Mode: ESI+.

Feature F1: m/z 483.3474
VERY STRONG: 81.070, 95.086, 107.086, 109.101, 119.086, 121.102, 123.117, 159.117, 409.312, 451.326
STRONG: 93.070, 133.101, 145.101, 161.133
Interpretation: Assigned ions: 121.102 C9H13+, 109.101 C8H13+, 95.086 C7H11+. C31H46O4, [M+H]+: COC(=O)C1(C)CCC2(C)CCC3(C)C(=CC(=O)C4C5(C)CCC(=O)C(C)(C)C5CCC43C)C2C1 or an isomer (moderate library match). Ambiguous: COC(=O)C1(C)CCC2(C)CCC3(C)C(=C2C1)CC(=O)C1C2(C)CCC(=O)C(C)(C)C2CCC13C fits too. RT = 693 s

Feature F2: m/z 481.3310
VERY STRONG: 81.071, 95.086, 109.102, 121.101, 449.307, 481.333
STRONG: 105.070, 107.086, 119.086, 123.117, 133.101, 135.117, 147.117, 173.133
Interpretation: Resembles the [M+H-H2O]+ spectrum of enoxolone (CC1(C(=O)O)CCC2(C)CCC3(C)C(=CC(=O)C4C5(C)CCC(O)C(C)(C)C5CCC43C)C2C1, m/z 453.3363); the precursor differs by +CO. (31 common, 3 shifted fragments) That gives C31H45O4+. The formula is firmer than the structure. RT = 696 s

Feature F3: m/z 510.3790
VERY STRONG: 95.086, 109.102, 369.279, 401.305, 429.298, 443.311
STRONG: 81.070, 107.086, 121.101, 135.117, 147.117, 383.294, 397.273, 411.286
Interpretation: Ion C29H52NO6+, likely [M+NH4]+ of C29H48O6; structure open. RT = 696 s

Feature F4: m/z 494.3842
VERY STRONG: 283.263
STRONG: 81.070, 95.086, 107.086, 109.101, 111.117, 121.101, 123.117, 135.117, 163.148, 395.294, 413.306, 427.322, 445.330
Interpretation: Assigned ions: 283.263 C18H35O2+, 135.117 C10H15+, 111.117 C8H15+, 109.101 C8H13+, 95.086 C7H11+, 81.070 C6H9+. Ion C29H52NO5+, likely [M+NH4]+ of C29H48O5; structure open. RT = 697 s

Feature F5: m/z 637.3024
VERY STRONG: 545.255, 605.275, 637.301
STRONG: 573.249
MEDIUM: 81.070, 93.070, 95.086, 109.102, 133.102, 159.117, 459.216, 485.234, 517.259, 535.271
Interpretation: Ion C37H41N4O6+, likely [M+H]+ of C37H40N4O6; structure open. RT = 699 s.
Structure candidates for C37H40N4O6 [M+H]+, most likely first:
  C=Cc1c(C)c2cc3nc(c(CC(=O)OC)c4nc(cc5[nH]c(cc1[nH]2)c(C)c5CC)C(C)=C4C(=O)OC)C(=CCC(=O)OC)C3C, p=26%
  C=Cc1c(C)c2cc3nc(c(CCC(=O)OC)c4nc(cc5[nH]c(cc1[nH]2)c(C)c5CC)C(C)=C4C(=O)OC)C(CCC(=O)O)=C3C, p=3%
  something else, p=71%

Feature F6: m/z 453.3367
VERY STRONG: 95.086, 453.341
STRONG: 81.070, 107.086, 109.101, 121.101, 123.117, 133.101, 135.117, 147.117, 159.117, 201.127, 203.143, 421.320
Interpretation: No annotation. RT = 703 s

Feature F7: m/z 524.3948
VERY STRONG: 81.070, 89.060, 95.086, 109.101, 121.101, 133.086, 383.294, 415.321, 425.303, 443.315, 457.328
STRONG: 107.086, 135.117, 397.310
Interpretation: Ion C30H54NO6+, likely [M+NH4]+ of C30H50O6; structure open. RT = 705 s

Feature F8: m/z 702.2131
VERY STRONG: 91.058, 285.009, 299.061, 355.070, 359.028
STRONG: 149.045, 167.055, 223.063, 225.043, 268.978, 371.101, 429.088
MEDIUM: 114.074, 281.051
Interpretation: Unknown. RT = 710 s

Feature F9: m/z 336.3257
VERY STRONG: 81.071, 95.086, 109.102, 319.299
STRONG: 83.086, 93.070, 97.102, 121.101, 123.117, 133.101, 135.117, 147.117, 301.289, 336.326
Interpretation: The ion is C22H42NO+. RT = 710 s

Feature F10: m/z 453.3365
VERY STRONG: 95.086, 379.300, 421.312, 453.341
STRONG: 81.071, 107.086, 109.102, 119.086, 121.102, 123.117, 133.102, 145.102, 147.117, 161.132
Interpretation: Unknown. RT = 716 s

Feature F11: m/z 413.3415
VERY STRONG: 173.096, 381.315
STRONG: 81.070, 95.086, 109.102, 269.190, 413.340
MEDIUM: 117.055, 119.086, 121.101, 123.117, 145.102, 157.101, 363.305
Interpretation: The ion is C28H45O2+. RT = 739 s

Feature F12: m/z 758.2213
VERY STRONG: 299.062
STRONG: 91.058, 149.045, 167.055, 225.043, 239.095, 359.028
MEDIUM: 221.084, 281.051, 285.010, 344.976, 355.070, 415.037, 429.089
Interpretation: Unassigned. RT = 741 s

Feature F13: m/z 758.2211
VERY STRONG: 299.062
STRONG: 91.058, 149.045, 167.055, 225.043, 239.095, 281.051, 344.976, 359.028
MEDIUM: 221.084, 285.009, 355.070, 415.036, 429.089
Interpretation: Not annotated. RT = 746 s

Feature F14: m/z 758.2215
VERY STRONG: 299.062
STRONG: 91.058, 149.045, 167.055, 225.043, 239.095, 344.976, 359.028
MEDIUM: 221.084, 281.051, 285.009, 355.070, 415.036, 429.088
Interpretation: Unknown. RT = 752 s

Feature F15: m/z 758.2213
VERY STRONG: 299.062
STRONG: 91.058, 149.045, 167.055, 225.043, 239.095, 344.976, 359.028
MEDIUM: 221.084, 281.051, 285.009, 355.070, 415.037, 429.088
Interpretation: Unassigned. RT = 758 s

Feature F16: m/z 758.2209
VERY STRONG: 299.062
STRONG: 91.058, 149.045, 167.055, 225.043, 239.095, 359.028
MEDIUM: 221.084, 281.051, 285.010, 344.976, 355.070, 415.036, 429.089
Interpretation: Not annotated. RT = 769 s

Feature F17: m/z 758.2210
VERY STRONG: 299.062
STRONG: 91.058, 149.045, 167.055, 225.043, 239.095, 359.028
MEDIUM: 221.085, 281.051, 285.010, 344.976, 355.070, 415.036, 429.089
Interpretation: No annotation. RT = 780 s

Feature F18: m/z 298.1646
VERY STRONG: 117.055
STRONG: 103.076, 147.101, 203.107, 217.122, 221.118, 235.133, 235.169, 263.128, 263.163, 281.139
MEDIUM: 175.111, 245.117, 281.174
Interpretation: Fragment formulas: 263.128 C15H19O4+, 117.055 C5H9O3+. Ion C15H24NO5+, likely [M+NH4]+ of C15H20O5; structure open. RT = 820 s

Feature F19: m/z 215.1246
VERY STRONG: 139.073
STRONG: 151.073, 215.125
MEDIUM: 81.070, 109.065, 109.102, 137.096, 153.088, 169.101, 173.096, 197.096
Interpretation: Ion C7H15N6O2+, likely [M+H]+ of C7H14N6O2; structure open. RT = 846 s.
Structure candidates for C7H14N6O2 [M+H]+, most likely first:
  2-N,2-N-bis(methoxymethyl)-1,3,5-triazine-2,4,6-triamine, COCN(COC)c1nc(N)nc(N)n1, p=30%
  2-N,4-N-bis(methoxymethyl)-1,3,5-triazine-2,4,6-triamine, COCNc1nc(N)nc(NCOC)n1, p=30%
  something else, p=40%

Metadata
Source given for the study: environmental samples
MS platform: Q Exactive
Preparation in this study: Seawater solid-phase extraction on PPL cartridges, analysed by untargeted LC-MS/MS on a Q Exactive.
Extract: PPL solid-phase extraction
Material: coastal sea water DOM
Study: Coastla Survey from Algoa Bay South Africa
